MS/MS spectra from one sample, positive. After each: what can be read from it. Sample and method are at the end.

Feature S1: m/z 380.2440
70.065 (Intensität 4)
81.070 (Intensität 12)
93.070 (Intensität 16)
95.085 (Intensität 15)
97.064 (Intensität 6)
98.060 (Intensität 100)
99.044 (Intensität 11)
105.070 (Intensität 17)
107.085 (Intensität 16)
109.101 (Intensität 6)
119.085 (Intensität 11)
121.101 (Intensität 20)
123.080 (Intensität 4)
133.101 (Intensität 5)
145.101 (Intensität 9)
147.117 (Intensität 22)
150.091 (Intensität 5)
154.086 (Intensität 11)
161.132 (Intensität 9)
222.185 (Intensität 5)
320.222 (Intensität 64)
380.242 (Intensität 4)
Fragments: 320.222 C19H30NO3+, 147.117 C11H15+, 98.060 C5H8NO+. Ion formula C21H34NO5+; adduct and structure open. Estimated probability 1.00. Retention 506 s.

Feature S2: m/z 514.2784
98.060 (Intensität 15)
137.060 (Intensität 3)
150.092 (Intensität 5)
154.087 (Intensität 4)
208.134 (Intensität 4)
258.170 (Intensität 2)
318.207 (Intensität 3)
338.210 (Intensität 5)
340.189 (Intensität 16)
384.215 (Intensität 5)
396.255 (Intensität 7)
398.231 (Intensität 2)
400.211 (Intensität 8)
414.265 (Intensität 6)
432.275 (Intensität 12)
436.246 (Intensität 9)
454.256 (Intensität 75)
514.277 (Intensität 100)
Fragments: 454.256 C25H37NNaO5+, 340.189 C19H27NNaO3+. C27H41NNaO7+; most likely C27H41NO7 as [M+Na]+. No structure assigned. Estimated probability 0.96. Retention 496 s.
Possible structures for C27H41NO7 [M+Na]+ (probability): CC(=O)OC(C)C=CC(=O)NC1CC(C)C(CC=C(C)C=CC2CC3(CO3)CC(C)(O)O2)OC1C, p=34%; CC(=O)OC(C)C=CC(=O)NC1CC(C)C(CC=C(C)C=CC2OC(C)CC3(CO3)C2O)OC1C, p=13%; CC(=O)OCC=CC(=O)NC1CC(C)C(CC=C(C)C=CC2OC(C)(C)CC3(CO3)C2O)OC1C, p=6%; CC(=O)OC(C)C=CC(=O)NC1CC(C)C(CC=C(C)C=CC2OCCC3(OC3C)C2O)OC1C, p=5%; CC(=O)OC(C)C=CC(=O)NC1CCC(CC=C(C)C=CC2OC(C)(C)CC3(CO3)C2O)OC1C, p=5%; none of these, p=37%

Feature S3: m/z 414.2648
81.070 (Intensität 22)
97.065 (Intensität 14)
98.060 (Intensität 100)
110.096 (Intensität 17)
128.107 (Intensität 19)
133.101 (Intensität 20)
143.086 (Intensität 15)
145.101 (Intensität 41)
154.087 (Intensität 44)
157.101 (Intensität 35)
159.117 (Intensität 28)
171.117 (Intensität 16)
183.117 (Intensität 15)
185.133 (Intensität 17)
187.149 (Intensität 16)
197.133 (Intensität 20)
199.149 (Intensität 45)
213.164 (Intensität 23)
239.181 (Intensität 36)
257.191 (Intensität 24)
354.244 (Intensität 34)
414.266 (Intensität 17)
Fragment formulas: 199.149 C15H19+, 154.087 C8H12NO2+, 145.101 C11H13+, 98.060 C5H8NO+. Ion formula C25H36NO4+; adduct and structure open. Estimated probability 0.96. Retention 502 s.

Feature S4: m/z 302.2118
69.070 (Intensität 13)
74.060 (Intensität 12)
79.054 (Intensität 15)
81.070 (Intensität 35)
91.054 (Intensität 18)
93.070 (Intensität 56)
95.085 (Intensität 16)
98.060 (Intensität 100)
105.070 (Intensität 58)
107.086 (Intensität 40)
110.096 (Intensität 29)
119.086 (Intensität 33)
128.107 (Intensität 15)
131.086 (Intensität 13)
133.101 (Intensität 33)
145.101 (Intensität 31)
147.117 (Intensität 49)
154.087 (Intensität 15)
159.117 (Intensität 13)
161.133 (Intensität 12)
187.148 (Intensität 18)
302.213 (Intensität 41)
Fragment formulas: 105.070 C8H9+, 98.060 C5H8NO+, 93.070 C7H9+. C19H28NO2+; most likely C19H27NO2 as [M+H]+. No structure assigned. Estimated probability 0.85. Retention 503 s.

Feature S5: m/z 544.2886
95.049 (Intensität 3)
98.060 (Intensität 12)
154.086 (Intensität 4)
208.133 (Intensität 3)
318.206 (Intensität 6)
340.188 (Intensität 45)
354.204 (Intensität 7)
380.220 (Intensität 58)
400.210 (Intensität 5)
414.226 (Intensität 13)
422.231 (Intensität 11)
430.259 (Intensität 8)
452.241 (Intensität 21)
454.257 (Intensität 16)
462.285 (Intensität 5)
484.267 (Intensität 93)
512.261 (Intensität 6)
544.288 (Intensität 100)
Assigned ions: 484.267 C26H39NNaO6+, 430.259 C25H36NO5+, 380.220 C22H31NNaO3+, 354.204 C20H29NNaO3+, 340.188 C19H27NNaO3+, 98.060 C5H8NO+. Ion formula C28H43NNaO8+; adduct and structure open. Estimated probability 1.00. Retention 511 s.

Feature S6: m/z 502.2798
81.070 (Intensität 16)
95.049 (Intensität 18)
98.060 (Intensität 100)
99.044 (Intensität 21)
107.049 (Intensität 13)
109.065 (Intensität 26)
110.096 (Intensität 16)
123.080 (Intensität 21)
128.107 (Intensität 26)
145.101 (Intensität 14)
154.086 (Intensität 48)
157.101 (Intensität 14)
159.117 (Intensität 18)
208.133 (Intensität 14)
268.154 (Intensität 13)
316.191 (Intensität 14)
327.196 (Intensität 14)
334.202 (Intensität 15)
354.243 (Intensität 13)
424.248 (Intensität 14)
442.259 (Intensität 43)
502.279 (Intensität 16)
Peaks explained: 442.259 C26H36NO5+, 154.086 C8H12NO2+, 128.107 C7H14NO+, 98.060 C5H8NO+. Ion formula C28H40NO7+; adduct and structure open. Estimated probability 1.00. Retention 509 s.

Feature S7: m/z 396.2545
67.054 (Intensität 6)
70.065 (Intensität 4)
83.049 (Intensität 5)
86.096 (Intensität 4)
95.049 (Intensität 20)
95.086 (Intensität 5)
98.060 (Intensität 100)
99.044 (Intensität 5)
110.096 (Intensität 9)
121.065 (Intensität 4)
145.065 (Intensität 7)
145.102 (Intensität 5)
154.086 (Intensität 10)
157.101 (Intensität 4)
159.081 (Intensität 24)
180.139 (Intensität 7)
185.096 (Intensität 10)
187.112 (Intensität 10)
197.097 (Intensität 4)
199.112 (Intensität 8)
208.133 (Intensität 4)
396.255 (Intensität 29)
Peaks explained: 159.081 C11H11O+, 98.060 C5H8NO+. Tentative composition C25H34NO3+. Estimated probability 0.82. Retention 496 s.

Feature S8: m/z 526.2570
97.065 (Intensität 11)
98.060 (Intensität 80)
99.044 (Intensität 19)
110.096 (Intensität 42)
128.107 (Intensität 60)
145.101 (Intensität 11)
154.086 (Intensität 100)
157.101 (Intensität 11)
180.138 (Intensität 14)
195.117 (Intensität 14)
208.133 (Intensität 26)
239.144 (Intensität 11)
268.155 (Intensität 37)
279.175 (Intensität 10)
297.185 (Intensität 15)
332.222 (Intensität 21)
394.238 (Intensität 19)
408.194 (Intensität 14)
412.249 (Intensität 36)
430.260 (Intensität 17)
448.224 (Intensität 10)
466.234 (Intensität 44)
Fragment formulas: 154.086 C8H12NO2+, 128.107 C7H14NO+, 98.060 C5H8NO+. C27H41ClNO7+; most likely C27H40ClNO7 as [M+H]+. No structure assigned. Estimated probability 0.91. Retention 507 s.
Possible structures for C27H42ClNO8 [M+H-H2O]+ (probability): CC(=O)OC(C)C=CC(=O)NC1CC(C)C(CC=C(C)C=CC2OC(C)(O)CC(O)(CCl)C2O)OC1C, p=10%; none of these, p=90%

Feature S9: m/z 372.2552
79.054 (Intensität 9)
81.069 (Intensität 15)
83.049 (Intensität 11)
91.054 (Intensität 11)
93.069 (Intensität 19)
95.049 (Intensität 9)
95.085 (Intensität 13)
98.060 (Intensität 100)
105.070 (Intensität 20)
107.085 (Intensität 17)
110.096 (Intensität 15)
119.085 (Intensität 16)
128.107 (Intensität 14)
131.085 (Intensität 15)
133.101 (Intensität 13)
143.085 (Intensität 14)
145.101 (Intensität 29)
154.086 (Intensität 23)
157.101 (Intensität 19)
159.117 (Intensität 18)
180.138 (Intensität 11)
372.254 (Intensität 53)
Fragment formulas: 154.086 C8H12NO2+, 145.101 C11H13+, 105.070 C8H9+, 98.060 C5H8NO+. Ion formula C23H34NO3+; adduct and structure open. Estimated probability 1.00. Retention 503 s.

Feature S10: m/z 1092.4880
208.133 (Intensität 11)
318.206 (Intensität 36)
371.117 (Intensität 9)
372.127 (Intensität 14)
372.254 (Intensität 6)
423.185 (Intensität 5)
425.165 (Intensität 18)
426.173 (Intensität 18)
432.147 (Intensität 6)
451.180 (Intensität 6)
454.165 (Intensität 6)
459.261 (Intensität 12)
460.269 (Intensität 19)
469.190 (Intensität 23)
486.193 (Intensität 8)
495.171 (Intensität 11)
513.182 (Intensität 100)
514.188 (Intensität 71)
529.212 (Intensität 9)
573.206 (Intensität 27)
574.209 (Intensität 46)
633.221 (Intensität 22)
Unassigned. Retention 504 s.

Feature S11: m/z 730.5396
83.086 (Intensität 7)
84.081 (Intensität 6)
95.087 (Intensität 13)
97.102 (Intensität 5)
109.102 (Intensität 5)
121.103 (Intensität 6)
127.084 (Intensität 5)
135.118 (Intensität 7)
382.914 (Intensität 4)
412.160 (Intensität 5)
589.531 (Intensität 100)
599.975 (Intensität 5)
Assigned ions: 589.531 C35H74O4P+, 84.081 C5H10N+, 83.086 C6H11+. Ion formula C40H77NO8P+; adduct and structure open. Estimated probability 0.96. Retention 496 s.

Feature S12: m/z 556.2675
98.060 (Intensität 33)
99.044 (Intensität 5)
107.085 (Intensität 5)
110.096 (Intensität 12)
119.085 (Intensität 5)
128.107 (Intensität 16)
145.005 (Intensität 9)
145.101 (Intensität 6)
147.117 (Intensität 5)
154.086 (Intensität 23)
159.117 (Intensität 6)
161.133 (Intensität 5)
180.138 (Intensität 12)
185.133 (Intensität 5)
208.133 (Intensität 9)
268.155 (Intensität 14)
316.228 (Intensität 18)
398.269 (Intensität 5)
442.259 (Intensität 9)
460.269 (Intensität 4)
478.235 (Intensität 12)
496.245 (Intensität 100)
Peaks explained: 496.245 C26H39ClNO6+, 154.086 C8H12NO2+, 98.060 C5H8NO+. C28H43ClNO8+; most likely C28H42ClNO8 as [M+H]+. No structure assigned. Estimated probability 0.91. Retention 510 s.
Possible structures for C28H42ClNO8 [M+H]+ (probability): Spliceostatin F, CC(=O)OC(C)C=CC(=O)NC1CC(C)C(CC=C(C)C=CC2CC(O)(CCl)CC(CC(=O)O)O2)OC1C, p=18%; none of these, p=82%

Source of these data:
Organism or sample type: Burkholderia
Instrument: Orbitrap ID-X
Sample: extract: butanol; method: Orbitrap ID-X LC-MS/MS; medium: M9
Data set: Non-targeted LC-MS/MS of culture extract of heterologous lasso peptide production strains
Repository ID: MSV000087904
